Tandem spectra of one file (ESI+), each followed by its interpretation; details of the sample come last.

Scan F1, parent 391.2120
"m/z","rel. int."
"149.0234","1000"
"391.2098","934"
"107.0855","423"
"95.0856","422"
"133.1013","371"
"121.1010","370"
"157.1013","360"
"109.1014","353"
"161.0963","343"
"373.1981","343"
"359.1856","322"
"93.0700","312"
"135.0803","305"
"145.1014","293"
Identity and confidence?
Composition C22H31O6+; not identified further. Confidence 1.00. tR 9.6 min.

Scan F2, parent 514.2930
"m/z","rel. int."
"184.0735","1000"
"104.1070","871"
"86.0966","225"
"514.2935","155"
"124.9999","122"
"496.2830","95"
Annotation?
LPC 18:5, C26H44NO7P, [M+H]+; lysophosphatidylcholine by its class-specific fragments. tR 9.4 min.

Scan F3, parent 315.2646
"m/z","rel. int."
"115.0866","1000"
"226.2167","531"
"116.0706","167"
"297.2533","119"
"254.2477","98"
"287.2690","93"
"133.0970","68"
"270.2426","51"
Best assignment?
Likely formula C17H34N2O3 ([M+H]+, ion C17H35N2O3+). Confidence 0.90. tR 9.5 min.

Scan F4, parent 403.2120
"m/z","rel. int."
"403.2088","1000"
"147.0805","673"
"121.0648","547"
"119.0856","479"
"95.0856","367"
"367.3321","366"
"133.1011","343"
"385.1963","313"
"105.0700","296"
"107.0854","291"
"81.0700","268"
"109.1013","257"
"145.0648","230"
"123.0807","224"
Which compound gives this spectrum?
Unknown. tR 9.5 min.

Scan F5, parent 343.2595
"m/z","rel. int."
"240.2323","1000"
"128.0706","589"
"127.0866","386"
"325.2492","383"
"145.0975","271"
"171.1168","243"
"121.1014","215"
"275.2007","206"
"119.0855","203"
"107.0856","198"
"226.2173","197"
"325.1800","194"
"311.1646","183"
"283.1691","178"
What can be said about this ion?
Ion formula probably C18H35N2O4+. Confidence 0.89. tR 9.6 min.

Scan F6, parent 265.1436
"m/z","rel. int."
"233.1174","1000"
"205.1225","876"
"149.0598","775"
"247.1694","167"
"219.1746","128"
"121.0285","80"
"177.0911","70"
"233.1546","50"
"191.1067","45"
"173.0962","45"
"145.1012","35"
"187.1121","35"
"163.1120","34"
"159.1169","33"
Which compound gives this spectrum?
Composition C15H21O4+; not identified further. Likely class: Organooxygen compounds. Confidence 1.00. tR 9.7 min.

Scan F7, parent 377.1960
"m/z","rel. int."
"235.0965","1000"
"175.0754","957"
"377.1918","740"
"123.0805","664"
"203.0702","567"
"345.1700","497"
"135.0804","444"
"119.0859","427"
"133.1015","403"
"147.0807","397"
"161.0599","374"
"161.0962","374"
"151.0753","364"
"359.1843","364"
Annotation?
Not annotated. tR 9.6 min.

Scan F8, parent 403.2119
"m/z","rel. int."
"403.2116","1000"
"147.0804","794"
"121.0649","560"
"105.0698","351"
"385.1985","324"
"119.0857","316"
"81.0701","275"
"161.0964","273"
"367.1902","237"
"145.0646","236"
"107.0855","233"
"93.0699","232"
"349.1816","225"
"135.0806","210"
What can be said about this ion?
Composition C23H31O6+; not identified further. Confidence 1.00. tR 9.4 min.

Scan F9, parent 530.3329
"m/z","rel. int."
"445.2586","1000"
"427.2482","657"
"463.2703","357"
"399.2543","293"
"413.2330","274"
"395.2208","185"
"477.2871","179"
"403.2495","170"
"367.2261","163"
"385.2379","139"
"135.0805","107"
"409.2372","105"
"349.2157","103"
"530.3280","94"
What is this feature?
Likely formula C27H44O9 ([M+NH4]+, ion C27H48NO9+). Confidence 0.97. tR 9.6 min.

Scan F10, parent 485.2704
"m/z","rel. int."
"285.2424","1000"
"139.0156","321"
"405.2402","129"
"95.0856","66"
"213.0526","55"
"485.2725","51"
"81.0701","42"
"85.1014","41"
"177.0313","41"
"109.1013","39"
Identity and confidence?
No confident match or formula. tR 9.7 min.

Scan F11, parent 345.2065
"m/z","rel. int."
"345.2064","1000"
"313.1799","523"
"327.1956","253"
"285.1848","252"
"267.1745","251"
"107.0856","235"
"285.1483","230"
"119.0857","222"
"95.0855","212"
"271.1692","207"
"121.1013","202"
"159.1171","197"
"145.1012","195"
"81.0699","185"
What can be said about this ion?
Composition C21H29O4+; not identified further. Confidence 1.00. tR 9.6 min.

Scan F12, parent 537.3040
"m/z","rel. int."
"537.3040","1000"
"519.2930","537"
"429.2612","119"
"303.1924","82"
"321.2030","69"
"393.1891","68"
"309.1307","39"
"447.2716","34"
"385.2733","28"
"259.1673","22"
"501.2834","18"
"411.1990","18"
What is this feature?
Likely formula C27H46O9 ([M+Na]+, ion C27H46NaO9+). Confidence 0.98. tR 9.6 min.

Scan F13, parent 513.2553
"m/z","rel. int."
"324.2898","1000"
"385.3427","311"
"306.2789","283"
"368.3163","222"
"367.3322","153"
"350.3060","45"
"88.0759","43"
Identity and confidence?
No confident match or formula. tR 9.6 min.

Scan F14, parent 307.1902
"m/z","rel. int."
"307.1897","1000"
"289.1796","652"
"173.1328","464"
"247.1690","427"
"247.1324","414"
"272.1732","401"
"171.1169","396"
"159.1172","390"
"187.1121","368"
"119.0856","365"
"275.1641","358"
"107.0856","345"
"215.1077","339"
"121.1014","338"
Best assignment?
Composition C18H27O4+; not identified further. Confidence 0.99. tR 9.4 min.

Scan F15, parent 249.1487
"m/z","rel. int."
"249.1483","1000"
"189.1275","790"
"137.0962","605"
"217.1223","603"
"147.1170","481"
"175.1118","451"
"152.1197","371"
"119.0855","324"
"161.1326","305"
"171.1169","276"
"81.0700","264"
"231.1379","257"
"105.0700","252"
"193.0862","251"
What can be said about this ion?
Composition C15H21O3+; not identified further. Confidence 1.00. tR 9.4 min.

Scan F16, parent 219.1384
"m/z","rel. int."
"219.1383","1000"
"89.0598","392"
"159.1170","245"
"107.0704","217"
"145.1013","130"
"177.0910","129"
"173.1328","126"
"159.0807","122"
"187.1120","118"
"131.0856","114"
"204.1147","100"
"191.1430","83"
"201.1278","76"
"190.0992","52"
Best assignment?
Composition C14H19O2+; not identified further. Confidence 1.00. tR 9.5 min.

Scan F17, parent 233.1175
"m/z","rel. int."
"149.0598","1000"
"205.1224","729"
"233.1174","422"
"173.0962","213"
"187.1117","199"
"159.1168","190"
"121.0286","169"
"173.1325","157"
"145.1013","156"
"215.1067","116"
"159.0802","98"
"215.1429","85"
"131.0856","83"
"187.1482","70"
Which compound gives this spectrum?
Composition C14H17O3+; not identified further. Confidence 1.00. tR 9.7 min.

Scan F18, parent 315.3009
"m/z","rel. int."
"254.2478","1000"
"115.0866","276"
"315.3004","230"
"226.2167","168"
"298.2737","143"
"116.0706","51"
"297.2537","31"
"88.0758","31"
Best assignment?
Likely formula C18H38N2O2 ([M+H]+, ion C18H39N2O2+). Confidence 0.80. tR 9.4 min.

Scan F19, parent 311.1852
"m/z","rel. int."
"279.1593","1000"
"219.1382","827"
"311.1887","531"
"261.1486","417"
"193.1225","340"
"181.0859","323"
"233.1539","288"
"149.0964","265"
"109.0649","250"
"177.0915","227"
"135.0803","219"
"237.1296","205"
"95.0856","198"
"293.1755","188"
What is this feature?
No confident match or formula. tR 9.5 min.

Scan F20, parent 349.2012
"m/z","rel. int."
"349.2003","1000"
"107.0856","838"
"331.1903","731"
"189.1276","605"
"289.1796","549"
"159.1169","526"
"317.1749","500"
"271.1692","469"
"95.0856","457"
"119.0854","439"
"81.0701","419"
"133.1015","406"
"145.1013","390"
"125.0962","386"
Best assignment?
Likely formula C20H28O5 ([M+H]+, ion C20H29O5+). Confidence 0.85. tR 9.4 min.

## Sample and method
Source given for the study: environmental samples
Instrument: Q Exactive
Extract: solid phase extraction (PPL), methanol
Material: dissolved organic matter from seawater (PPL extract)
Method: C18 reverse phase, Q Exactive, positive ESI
Title: Lab ETNP 2017 and 2018
MassIVE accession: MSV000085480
